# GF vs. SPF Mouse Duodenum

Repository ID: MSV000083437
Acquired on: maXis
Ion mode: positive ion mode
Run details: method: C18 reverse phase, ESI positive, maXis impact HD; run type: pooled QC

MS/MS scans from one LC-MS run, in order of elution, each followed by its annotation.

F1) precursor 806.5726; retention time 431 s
{"peaks": [[184.0730, 100.0, "C5H15NO4P+"], [185.0752, 20.1], [806.5620, 16.1, "C46H81NO8P+ precursor"], [186.0882, 13.9, "C5H17NO4P+"], [120.9647, 13.3], [750.0681, 12.0], [607.5552, 10.7], [613.0553, 10.7], [166.0116, 9.9], [105.0742, 9.8], [449.3408, 9.2], [507.2205, 9.2], [174.9996, 8.8, "C2H8O7P+"], [331.2078, 8.8], [439.8056, 8.8], [466.2722, 8.8, "C25H41NO5P+"], [606.1302, 8.8], [280.8984, 8.6], [602.5190, 8.6], [421.2317, 8.3], [313.6585, 8.1], [433.1278, 8.1], [401.2649, 7.7, "C18H42O7P+"], [594.6064, 7.7], [86.0965, 7.5, "C5H12N+"], [693.0723, 7.3], [551.8374, 6.9], [631.0312, 6.6]]}
Best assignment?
Fragments are those of a phosphatidylcholine. Mass fits PC 38:6, C46H80NO8P, as [M+H]+.

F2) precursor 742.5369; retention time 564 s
{"peaks": [[184.0731, 100.0, "C5H15NO4P+"], [601.5215, 53.9, "C39H69O4+"], [605.5496, 33.9, "C39H73O4+"], [602.5187, 29.9], [603.5309, 19.9], [77.0599, 17.4, "C3H9O2+"], [186.0728, 16.5], [163.1477, 15.4, "C12H19+"], [242.8555, 13.6], [599.4957, 13.6], [361.3744, 13.4], [303.1165, 13.1], [603.5858, 13.1], [739.3272, 13.1], [146.9794, 12.9], [506.0704, 12.9], [604.5210, 12.9], [85.0996, 12.7], [450.7027, 12.7], [184.1112, 12.4, "C13H14N+"], [306.2740, 12.2], [81.0666, 11.5], [340.2879, 11.5], [688.4536, 11.5], [185.0835, 11.3, "C12H11NO+•"], [310.3053, 10.9], [91.0518, 10.4], [123.1189, 10.4]]}
Identity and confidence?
Ion formula C41H77NO8P+; adduct and structure open. Likely class: Glycerophospholipids.

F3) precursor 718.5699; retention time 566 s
{"peaks": [[184.0730, 100.0, "C5H15NO4P+"], [718.5746, 17.5, "C40H81NO7P+ precursor"], [117.0908, 13.7, "C6H13O2+"], [339.2876, 12.9], [282.2927, 8.0], [422.4095, 7.2], [337.1198, 7.0], [419.0620, 7.0], [131.0326, 6.9], [189.1868, 6.9], [361.2950, 6.9], [163.0386, 6.7, "C9H7O3+"], [225.0804, 6.7], [377.2421, 6.7], [185.0769, 6.6], [310.3158, 6.5], [133.0885, 6.2], [145.1008, 6.2, "C11H13+"], [154.1253, 6.2], [323.1679, 6.2], [325.2690, 6.2], [337.2658, 6.2], [576.5460, 6.2, "C34H75NO3P+"], [581.1832, 6.2], [550.9037, 6.1], [453.7844, 5.9], [573.3363, 5.9], [578.4931, 5.8, "C32H69NO5P+"]]}
What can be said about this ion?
Lipid: PC O-32:1 (C40H80NO7P, [M+H]+).
